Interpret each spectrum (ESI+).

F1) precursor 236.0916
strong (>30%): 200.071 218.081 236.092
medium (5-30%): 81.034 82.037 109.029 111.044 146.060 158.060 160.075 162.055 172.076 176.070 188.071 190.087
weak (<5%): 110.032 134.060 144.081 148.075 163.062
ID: Composition C12H14NO4+; not identified further. Confidence 1.00. RT = 0.4 min.
Peak formulas, by exact mass: 236.092: C12H14NO4+ (precursor); 218.081: C12H12NO3+ (loss of H2O); 200.071: C12H10NO2+ (loss of 2 H2O); 190.087: C11H12NO2+ (loss of CH2O2); 188.071: C11H10NO2+ (loss of CH4O2); 176.070: C10H10NO2+ (loss of C2H4O2); 172.076: C11H10NO+ (loss of CH2O2 + H2O); 162.055: C9H8NO2+ (loss of C3H6O2); 160.075: C10H10NO+ (loss of C2H4O3); 158.060: C10H8NO+ (loss of C2H6O3); 148.075: C9H10NO+ (loss of C3H4O3); 146.060: C9H8NO+ (loss of C3H6O3); 144.081: C10H10N+ (loss of C2H4O4); 134.060: C8H8NO+ (loss of C4H6O3); 111.044: C6H7O2+ (loss of C6H7NO2); 109.029: C6H5O2+ (loss of C6H9NO2); 81.034: C5H5O+ (loss of C7H9NO3)

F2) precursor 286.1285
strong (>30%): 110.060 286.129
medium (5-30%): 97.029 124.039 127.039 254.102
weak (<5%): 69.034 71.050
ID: Ion C13H20NO6+, likely [M+H]+ of C13H19NO6; structure open. Confidence 0.98. RT = 0.4 min.
Peak formulas, by exact mass: 286.129: C13H20NO6+ (precursor); 127.039: C6H7O3+ (loss of C7H13NO3); 124.039: C6H6NO2+ (loss of C7H14O4); 110.060: C6H8NO+ (loss of C7H12O5); 97.029: C5H5O2+ (loss of C8H15NO4); 71.050: C4H7O+; 69.034: C4H5O+
Chance of each structure for C13H19NO6 [M+H]+: COC1C(CO)OC(Oc2ccc(N)cc2)C(O)C1O: 5%; 2-(4-aminophenoxy)-6-(methoxymethyl)oxane-3,4,5-triol, COCC1OC(Oc2ccc(N)cc2)C(O)C(O)C1O: 4%; COC1C(O)C(CO)OC(Oc2ccc(N)cc2)C1O: 4%; none of these: 87%

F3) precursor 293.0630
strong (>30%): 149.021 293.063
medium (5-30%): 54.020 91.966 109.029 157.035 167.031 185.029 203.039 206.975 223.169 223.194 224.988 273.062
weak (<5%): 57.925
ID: Composition C12H14NaO7+; not identified further. Another ion of the same compound would help confirm this. Confidence 0.98. RT = 0.4 min.
Peak formulas, by exact mass: 293.063: C12H14NaO7+ (precursor); 167.031: C6H8NaO4+ (loss of C6H6O3); 157.035: C3H9O7+ (loss of C9H5Na); 149.021: C6H6NaO3+ (loss of C6H8O4); 109.029: C6H5O2+ (loss of C6H9NaO5)

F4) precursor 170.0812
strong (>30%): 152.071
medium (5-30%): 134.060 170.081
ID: C8H11NO3, seen as [M+H]+; assigned to pyridoxine, Cc1ncc(CO)c(CO)c1O. Confidence 0.91. RT = 0.3 min.
Peak formulas, by exact mass: 170.081: C8H12NO3+ (precursor); 152.071: C8H10NO2+ (loss of H2O); 134.060: C8H8NO+ (loss of 2 H2O)
Chance of each structure for C8H11NO3 [M+H]+: pyridoxine, Cc1ncc(CO)c(CO)c1O: 91%; none of these: 9%

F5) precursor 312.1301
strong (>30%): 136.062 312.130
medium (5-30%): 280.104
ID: Ion C12H18N5O5+, likely [M+H]+ of C12H17N5O5; structure open. Confidence 0.99. RT = 0.4 min.
Peak formulas, by exact mass: 312.130: C12H18N5O5+ (precursor); 280.104: C11H14N5O4+ (loss of CH4O); 136.062: C5H6N5+ (loss of C7H12O5)

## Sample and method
The study covers: Botrytis cinerea, Bacillus subtilis
Mass spectrometer: Q Exactive HF
Method: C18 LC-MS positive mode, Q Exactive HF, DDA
Data set: Botrytis-Bacillus - Interaction
MassIVE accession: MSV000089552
